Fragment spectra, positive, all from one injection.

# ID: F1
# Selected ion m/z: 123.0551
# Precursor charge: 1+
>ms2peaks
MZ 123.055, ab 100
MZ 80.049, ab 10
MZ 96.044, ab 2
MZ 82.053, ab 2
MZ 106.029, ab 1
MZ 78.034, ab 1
Composition C6H7N2O+; not identified further. Likely class: Pyridines and derivatives. Retention 5.5 min.
Fragment ions: 78.034 C5H4N+ loss of CH3NO | 80.049 C5H6N+ loss of HNCO | 96.044 C5H6NO+ loss of HCN | 106.029 C6H4NO+ loss of NH3 | 123.055 C6H7N2O+ precursor

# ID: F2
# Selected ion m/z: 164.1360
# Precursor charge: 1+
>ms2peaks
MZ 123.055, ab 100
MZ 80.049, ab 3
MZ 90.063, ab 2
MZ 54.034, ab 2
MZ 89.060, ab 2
Unknown. Retention 5.5 min.

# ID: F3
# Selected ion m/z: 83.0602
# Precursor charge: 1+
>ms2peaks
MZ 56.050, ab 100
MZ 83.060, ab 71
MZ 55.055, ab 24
Ion C4H7N2+, likely [M+H]+ of C4H6N2; structure open. Likely class: Azoles. Retention 5.5 min.
Fragment ions: 56.050 C3H6N+ loss of HCN | 83.060 C4H7N2+ precursor
Ranked candidates for C4H6N2 [M+H]+: Fomepizole, Cc1cn[nH]c1 (0.14) | 4-methylimidazole, Cc1cnc[nH]1 (0.07) | 1-Methylimidazole, Cn1ccnc1 (0.04) | none of these (0.75)

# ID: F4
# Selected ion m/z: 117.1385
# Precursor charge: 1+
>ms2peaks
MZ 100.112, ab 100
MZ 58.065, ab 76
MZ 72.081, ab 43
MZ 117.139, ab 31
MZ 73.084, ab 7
Ion C6H17N2+, likely [M+H]+ of C6H16N2; structure open. Likely class: Organonitrogen compounds. Retention 5.5 min.
Fragment ions: 58.065 C3H8N+ loss of C3H9N | 72.081 C4H10N+ loss of C2H7N | 100.112 C6H14N+ loss of NH3 | 117.139 C6H17N2+ precursor

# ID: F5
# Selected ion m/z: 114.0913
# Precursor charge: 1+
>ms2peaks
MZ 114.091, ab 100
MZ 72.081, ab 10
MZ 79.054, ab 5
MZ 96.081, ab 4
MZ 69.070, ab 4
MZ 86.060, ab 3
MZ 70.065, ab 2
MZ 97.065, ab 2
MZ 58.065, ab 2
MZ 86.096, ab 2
Composition C6H12NO+; not identified further. Retention 5.5 min.
Fragment ions: 58.065 C3H8N+ loss of C3H4O | 69.070 C5H9+ loss of CH3NO | 70.065 C4H8N+ loss of C2H4O | 72.081 C4H10N+ loss of C2H2O | 79.054 C6H7+ loss of H2O + NH3 | 86.060 C4H8NO+ loss of C2H4 | 86.096 C5H12N+ loss of CO | 96.081 C6H10N+ loss of H2O | 97.065 C6H9O+ loss of NH3 | 114.091 C6H12NO+ precursor

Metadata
Sample origin: Mus musculus
Instrument: Thermo Exactive Plus Orbitrap
Treatment: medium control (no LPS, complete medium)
Material: bone marrow-derived macrophages
Method: HILIC, positive mode
Time: 9 h
Genotype: wild type
Sample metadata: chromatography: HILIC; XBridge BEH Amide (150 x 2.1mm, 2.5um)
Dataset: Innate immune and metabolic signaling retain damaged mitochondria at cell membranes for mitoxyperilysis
